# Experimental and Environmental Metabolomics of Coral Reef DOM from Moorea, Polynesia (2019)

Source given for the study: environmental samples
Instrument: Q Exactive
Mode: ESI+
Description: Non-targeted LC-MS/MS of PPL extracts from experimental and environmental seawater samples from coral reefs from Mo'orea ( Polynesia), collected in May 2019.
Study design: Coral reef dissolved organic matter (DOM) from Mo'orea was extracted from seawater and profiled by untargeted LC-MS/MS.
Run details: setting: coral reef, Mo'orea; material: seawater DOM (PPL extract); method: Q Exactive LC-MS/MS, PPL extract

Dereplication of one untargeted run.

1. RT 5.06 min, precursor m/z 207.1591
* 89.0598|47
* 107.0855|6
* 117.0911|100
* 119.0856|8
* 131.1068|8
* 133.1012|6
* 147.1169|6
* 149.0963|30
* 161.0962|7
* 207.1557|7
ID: Likely formula C10H22O4 ([M+H]+, ion C10H23O4+). Confidence 0.98.
Annotated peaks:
- 89.0598 = C4H9O2+
- 107.0855 = C8H11+
- 117.0911 = C6H13O2+ (C4H10O2 lost)
- 119.0856 = C9H11+ (CH12O4 lost)
- 131.1068 = C7H15O2+ (C3H8O2 lost)

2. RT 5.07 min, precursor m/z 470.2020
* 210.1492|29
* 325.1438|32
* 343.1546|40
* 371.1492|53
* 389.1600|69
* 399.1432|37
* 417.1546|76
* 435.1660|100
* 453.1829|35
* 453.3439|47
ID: Ion formula C22H32NO10+; adduct and structure open. Confidence 0.99.
Annotated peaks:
- 210.1492 = C12H20NO2+
- 325.1438 = C20H21O4+
- 343.1546 = C20H23O5+
- 371.1492 = C21H23O6+ (CH9NO4 lost)
- 389.1600 = C21H25O7+ (CH7NO3 lost)
- 399.1432 = C22H23O7+ (H9NO3 lost)
- 417.1546 = C22H25O8+ (2 H2O + NH3 lost)
- 435.1660 = C22H27O9+ (H2O + NH3 lost)

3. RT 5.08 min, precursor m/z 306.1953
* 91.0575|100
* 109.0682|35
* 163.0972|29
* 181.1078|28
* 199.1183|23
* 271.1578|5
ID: Unassigned.

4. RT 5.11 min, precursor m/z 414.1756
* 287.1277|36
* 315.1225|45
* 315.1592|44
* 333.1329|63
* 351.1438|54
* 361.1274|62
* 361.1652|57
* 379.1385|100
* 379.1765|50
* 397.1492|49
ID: Likely formula C19H24O9 ([M+NH4]+, ion C19H28NO9+). Confidence 0.96.
Annotated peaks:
- 287.1277 = C17H19O4+
- 315.1225 = C18H19O5+ (CH9NO4 lost)
- 333.1329 = C18H21O6+ (CH7NO3 lost)
- 351.1438 = C18H23O7+ (CH5NO2 lost)
- 361.1274 = C19H21O7+ (2 H2O + NH3 lost)
- 379.1385 = C19H23O8+ (H2O + NH3 lost)
- 397.1492 = C19H25O9+ (NH3 lost)

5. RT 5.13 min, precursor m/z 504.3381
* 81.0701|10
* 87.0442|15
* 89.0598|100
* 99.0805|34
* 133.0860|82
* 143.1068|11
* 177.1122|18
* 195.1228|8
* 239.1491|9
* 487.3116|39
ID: Likely formula C22H46O11 ([M+NH4]+, ion C22H50NO11+). Likely class: Organooxygen compounds. Confidence 1.00.
Annotated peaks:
- 81.0701 = C6H9+
- 87.0442 = C4H7O2+
- 89.0598 = C4H9O2+
- 99.0805 = C6H11O+
- 133.0860 = C6H13O3+
- 143.1068 = C8H15O2+
- 177.1122 = C8H17O4+
- 195.1228 = C8H19O5+
- 239.1491 = C10H23O6+
- 487.3116 = C22H47O11+ (NH3 lost)

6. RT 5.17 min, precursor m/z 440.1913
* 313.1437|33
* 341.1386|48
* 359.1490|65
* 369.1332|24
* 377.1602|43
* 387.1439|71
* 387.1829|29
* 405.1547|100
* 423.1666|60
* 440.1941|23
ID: Likely formula C21H26O9 ([M+NH4]+, ion C21H30NO9+). Confidence 0.98.
Annotated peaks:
- 313.1437 = C19H21O4+
- 341.1386 = C20H21O5+ (CH9NO4 lost)
- 359.1490 = C20H23O6+ (CH7NO3 lost)
- 369.1332 = C21H21O6+ (H9NO3 lost)
- 377.1602 = C20H25O7+ (CH5NO2 lost)
- 387.1439 = C21H23O7+ (2 H2O + NH3 lost)
- 405.1547 = C21H25O8+ (H2O + NH3 lost)
- 440.1941 = C21H30NO9+ (precursor)

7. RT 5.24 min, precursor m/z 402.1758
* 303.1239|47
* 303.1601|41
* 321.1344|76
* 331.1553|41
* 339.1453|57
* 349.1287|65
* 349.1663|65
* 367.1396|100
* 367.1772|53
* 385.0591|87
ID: Likely formula C18H24O9 ([M+NH4]+, ion C18H28NO9+). Confidence 0.94.
Annotated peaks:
- 303.1239 = C17H19O5+ (CH9NO4 lost)
- 321.1344 = C17H21O6+ (CH7NO3 lost)
- 349.1287 = C18H21O7+ (2 H2O + NH3 lost)
- 367.1396 = C18H23O8+ (H2O + NH3 lost)

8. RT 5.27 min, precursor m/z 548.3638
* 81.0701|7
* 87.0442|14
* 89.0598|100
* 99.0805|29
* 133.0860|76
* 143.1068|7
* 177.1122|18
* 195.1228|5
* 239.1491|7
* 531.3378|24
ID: Likely formula C24H50O12 ([M+NH4]+, ion C24H54NO12+). Likely class: Organooxygen compounds. Confidence 0.99.
Annotated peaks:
- 81.0701 = C6H9+
- 87.0442 = C4H7O2+
- 89.0598 = C4H9O2+
- 99.0805 = C6H11O+
- 133.0860 = C6H13O3+
- 143.1068 = C8H15O2+
- 177.1122 = C8H17O4+
- 195.1228 = C8H19O5+
- 239.1491 = C10H23O6+
- 531.3378 = C24H51O12+ (NH3 lost)

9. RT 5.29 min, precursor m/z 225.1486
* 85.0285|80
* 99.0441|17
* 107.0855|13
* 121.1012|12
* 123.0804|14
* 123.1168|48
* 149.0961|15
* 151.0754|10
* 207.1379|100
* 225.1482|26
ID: Likely formula C13H20O3 ([M+H]+, ion C13H21O3+). Confidence 0.95.
Annotated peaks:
- 85.0285 = C4H5O2+
- 99.0441 = C5H7O2+
- 107.0855 = C8H11+
- 121.1012 = C9H13+
- 123.0804 = C8H11O+
- 123.1168 = C9H15+
- 149.0961 = C10H13O+ (C3H8O2 lost)
- 151.0754 = C9H11O2+ (C4H10O lost)
- 207.1379 = C13H19O2+ (H2O lost)
- 225.1482 = C13H21O3+ (precursor)

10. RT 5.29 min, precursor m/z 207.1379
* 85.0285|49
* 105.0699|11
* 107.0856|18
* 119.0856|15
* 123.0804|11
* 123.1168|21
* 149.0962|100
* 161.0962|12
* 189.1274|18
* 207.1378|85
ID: Ion formula C13H19O2+; adduct and structure open. Confidence 0.99. May be an in-source fragment of 9.
Annotated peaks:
- 85.0285 = C4H5O2+
- 105.0699 = C8H9+
- 107.0856 = C8H11+
- 119.0856 = C9H11+ (C4H8O2 lost)
- 123.0804 = C8H11O+ (C5H8O lost)
- 123.1168 = C9H15+ (C4H4O2 lost)
- 149.0962 = C10H13O+ (C3H6O lost)
- 161.0962 = C11H13O+ (C2H6O lost)
- 189.1274 = C13H17O+ (H2O lost)
- 207.1378 = C13H19O2+ (precursor)

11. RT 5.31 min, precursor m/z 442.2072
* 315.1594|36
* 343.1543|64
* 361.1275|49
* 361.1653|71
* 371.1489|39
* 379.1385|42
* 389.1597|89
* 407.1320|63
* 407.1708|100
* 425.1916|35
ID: Ion formula C21H32NO9+; adduct and structure open. Confidence 1.00.
Annotated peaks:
- 315.1594 = C19H23O4+
- 343.1543 = C20H23O5+ (CH9NO4 lost)
- 361.1275 = C19H21O7+ (C2H11NO2 lost)
- 361.1653 = C20H25O6+ (CH7NO3 lost)
- 371.1489 = C21H23O6+ (H9NO3 lost)
- 379.1385 = C19H23O8+ (C2H9NO lost)
- 389.1597 = C21H25O7+ (2 H2O + NH3 lost)
- 407.1708 = C21H27O8+ (H2O + NH3 lost)

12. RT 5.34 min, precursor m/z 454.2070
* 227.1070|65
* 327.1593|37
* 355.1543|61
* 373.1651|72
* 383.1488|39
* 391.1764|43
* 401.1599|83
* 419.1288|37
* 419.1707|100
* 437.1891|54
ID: Likely formula C22H28O9 ([M+NH4]+, ion C22H32NO9+). Confidence 0.95.
Annotated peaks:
- 227.1070 = C15H15O2+
- 327.1593 = C20H23O4+
- 355.1543 = C21H23O5+ (CH9NO4 lost)
- 373.1651 = C21H25O6+ (CH7NO3 lost)
- 383.1488 = C22H23O6+ (H9NO3 lost)
- 391.1764 = C21H27O7+ (CH5NO2 lost)
- 401.1599 = C22H25O7+ (2 H2O + NH3 lost)
- 419.1707 = C22H27O8+ (H2O + NH3 lost)
